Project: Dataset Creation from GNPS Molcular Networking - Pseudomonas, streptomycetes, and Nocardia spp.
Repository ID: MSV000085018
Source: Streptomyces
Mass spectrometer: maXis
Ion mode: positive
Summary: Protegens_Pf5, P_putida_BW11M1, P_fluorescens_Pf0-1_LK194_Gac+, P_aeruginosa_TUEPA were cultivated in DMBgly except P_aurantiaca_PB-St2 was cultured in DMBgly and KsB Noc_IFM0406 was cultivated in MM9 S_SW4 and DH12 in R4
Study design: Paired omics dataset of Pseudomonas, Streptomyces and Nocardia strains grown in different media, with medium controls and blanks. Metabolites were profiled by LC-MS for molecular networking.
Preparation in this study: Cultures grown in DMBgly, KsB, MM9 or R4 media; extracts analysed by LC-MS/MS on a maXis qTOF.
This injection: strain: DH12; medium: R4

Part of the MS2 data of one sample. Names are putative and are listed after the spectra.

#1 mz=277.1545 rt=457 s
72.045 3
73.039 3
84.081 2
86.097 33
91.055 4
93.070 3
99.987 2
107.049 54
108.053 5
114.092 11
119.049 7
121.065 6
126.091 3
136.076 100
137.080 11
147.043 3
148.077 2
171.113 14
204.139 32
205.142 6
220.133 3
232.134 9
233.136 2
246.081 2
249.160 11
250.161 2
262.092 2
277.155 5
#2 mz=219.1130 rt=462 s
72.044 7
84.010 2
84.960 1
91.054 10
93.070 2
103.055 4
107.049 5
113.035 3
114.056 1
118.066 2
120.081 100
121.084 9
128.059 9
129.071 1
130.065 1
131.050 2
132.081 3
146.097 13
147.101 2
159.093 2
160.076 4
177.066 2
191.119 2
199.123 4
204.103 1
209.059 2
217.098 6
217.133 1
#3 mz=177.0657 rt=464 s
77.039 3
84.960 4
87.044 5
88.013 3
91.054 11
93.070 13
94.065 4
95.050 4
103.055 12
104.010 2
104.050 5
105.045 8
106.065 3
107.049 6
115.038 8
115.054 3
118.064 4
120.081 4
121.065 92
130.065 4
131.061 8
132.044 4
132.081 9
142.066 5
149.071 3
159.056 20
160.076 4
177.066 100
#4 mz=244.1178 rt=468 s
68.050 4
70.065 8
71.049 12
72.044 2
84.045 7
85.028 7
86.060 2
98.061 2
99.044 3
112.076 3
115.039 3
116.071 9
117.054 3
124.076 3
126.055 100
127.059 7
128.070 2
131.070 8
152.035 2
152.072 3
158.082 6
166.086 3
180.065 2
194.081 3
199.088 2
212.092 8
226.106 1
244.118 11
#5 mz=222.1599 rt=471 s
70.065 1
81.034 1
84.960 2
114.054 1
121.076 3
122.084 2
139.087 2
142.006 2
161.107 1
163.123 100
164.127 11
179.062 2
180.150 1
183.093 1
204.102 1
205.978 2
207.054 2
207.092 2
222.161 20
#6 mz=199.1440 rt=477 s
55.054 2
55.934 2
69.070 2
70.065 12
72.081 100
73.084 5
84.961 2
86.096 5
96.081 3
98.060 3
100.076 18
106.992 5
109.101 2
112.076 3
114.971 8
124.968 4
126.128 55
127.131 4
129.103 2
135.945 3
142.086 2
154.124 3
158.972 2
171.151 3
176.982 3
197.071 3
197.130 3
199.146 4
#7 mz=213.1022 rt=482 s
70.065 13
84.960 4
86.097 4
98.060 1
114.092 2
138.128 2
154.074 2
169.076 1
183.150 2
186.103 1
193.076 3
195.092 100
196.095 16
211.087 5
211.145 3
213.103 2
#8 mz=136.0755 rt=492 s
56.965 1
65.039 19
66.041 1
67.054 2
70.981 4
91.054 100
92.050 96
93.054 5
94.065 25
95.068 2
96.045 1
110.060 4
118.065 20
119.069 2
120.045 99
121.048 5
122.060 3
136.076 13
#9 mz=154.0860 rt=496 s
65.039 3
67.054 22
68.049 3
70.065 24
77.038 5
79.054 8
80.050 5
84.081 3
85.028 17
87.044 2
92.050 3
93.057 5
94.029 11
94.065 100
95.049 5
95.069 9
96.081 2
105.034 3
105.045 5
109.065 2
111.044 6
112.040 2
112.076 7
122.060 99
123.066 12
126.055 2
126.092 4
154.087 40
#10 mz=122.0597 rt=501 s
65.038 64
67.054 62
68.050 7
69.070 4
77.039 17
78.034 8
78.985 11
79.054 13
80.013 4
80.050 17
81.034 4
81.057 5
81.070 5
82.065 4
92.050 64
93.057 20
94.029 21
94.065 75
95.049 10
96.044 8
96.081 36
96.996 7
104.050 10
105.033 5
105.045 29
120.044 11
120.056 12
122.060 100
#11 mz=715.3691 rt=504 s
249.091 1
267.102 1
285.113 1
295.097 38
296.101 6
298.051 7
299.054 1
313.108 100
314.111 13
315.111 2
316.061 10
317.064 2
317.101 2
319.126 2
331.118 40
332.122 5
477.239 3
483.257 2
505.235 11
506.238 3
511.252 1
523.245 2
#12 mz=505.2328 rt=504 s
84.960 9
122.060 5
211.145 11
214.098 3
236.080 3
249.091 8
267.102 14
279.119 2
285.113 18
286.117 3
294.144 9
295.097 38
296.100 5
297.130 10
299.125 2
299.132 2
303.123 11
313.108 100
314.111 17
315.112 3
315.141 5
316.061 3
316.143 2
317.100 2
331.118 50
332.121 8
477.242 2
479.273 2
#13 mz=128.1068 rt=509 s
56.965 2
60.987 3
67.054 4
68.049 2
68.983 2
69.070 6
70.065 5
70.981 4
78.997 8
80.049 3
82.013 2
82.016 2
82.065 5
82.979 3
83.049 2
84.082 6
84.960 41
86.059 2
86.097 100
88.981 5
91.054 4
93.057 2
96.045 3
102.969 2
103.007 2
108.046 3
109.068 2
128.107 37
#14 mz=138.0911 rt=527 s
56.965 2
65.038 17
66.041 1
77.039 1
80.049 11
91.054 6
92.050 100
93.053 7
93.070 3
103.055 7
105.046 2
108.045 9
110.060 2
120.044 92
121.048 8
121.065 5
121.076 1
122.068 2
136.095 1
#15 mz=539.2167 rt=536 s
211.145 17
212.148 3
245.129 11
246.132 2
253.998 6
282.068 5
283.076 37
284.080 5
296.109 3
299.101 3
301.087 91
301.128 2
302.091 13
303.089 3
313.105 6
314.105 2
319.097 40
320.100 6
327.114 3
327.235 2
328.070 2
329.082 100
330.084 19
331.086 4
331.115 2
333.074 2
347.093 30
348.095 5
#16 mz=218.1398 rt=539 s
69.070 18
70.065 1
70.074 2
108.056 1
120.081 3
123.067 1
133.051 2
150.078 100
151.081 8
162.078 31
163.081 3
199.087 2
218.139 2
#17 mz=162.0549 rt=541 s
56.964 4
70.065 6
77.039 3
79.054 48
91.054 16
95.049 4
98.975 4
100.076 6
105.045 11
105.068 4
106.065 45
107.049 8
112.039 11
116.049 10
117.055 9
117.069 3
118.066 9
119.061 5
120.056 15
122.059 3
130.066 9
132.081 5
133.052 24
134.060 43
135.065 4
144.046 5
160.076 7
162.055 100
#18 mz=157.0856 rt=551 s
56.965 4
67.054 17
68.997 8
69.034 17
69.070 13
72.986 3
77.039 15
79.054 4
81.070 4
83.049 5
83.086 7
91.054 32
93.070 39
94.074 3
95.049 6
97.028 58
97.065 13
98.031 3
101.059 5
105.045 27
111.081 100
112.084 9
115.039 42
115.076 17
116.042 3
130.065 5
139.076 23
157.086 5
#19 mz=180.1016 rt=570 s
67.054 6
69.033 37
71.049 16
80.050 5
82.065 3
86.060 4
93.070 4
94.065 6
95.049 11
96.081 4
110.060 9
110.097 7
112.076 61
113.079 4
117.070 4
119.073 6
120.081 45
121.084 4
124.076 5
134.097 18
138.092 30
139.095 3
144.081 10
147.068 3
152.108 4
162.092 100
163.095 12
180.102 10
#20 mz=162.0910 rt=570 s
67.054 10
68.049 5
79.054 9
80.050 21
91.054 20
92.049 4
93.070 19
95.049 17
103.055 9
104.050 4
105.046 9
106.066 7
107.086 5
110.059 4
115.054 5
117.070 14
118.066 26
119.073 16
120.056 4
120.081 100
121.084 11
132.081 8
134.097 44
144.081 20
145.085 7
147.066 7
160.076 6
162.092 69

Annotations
1 (277.1545): Diagnostic: 136.076 tyrosine immonium, 107.049 hydroxybenzyl, 86.097 leucine/isoleucine immonium. Putatively Cyclo(Tyr-Leu) (C15H20N2O3, [M+H]+): CC(C)CC1NC(=O)C(Cc2ccc(O)cc2)NC1=O Regioisomers cannot be ruled out by MS2.
2 (219.1130): Composition C12H15N2O2+; not identified further.
Candidates for C12H14N2O2 [M+H]+, with the chance of each: 0.46 Cyclo(L-Phe-Ala), CC1NC(=O)C(Cc2ccccc2)NC1=O | 0.54 other
3 (177.0657): Composition C9H9N2O2+; not identified further.
4 (244.1178): Assigned ions: 126.055 C6H8NO2+, 71.049 C4H7O+. Ion formula probably C11H18NO5+. (p = 0.66)
5 (222.1599): Likely formula C12H19N3O ([M+H]+, ion C12H20N3O+). (p = 0.96)
6 (199.1440): Main product ions: 126.128 C8H16N+, 100.076 C5H10NO+, 72.081 C4H10N+, 70.065 C4H8N+. Composition C10H19N2O2+; not identified further. (p = 1.00)
7 (213.1022): Likely formula C13H12N2O ([M+H]+, ion C13H13N2O+). (p = 0.97).
Candidates for C13H12N2O [M+H]+, with the chance of each: 0.24 Cordysinin C, CC(O)c1nccc2c1[nH]c1ccccc12 | 0.17 2-(9H-beta-Carbolin-1-yl)ethanol, OCCc1nccc2c1[nH]c1ccccc12 | 0.06 2-(1H-perimidin-2-yl)ethanol, OCCC1=Nc2cccc3cccc(c23)N1 | 0.05 1-(1H-perimidin-2-yl)ethanol, CC(O)C1=Nc2cccc3cccc(c23)N1 | 0.48 other
8 (136.0755): Fragments: 120.045 C7H6NO+, 92.050 C6H6N+, 91.054 C7H7+. Composition C8H10NO+; not identified further. (p = 1.00)
9 (154.0860): Likely formula C8H11NO2 ([M+H]+, ion C8H12NO2+).
Candidates for C8H11NO2 [M+H]+, with the chance of each: 0.43 methyl 3-pyrrolidin-2-ylprop-2-ynoate, COC(=O)C#CC1CCCN1 | 0.03 1-methoxy-5,6,7,8-tetrahydropyrrolizin-3-one, COC1=CC(=O)N2CCCC12 | 0.54 other
10 (122.0597): Composition C7H8NO+; not identified further.
11 (715.3691): No confident match or formula.
12 (505.2328): Unassigned.
13 (128.1068): Likely formula C7H13NO ([M+H]+, ion C7H14NO+).
Candidates for C7H13NO [M+H]+, with the chance of each: 0.44 1-acetylpiperidine, CC(=O)N1CCCCC1 | 0.56 other
14 (138.0911): Peaks explained: 108.045 C6H6NO+, 92.050 C6H6N+, 80.049 C5H6N+, 65.038 C5H5+. Composition C8H12NO+; not identified further. (p = 0.99)
15 (539.2167): Unassigned.
16 (218.1398): Likely formula C11H15N5 ([M+H]+, ion C11H16N5+).
Candidates for C11H15N5 [M+H]+, with the chance of each: 0.38 9-methyl-N-(3-methylbut-2-enyl)purin-6-amine, CC(C)=CCNc1ncnc2c1ncn2C | 0.17 CC(C)=CCNc1ncnc2c1cnn2C | 0.04 N-methyl-N-(3-methylbut-2-enyl)-7H-purin-6-amine, CC(C)=CCN(C)c1ncnc2nc[nH]c12 | 0.03 7-methyl-N-(3-methylbut-2-enyl)purin-6-amine, CC(C)=CCNc1ncnc2ncn(C)c12 | 0.38 other
17 (162.0549): Composition C9H8NO2+; not identified further.
18 (157.0856): Main product ions: 111.081 C7H11O+, 97.028 C5H5O2+. Composition C8H13O3+; not identified further. (p = 1.00)
19 (180.1016): Likely formula C10H13NO2 ([M+H]+, ion C10H14NO2+).
20 (162.0910): Composition C10H12NO+; not identified further.
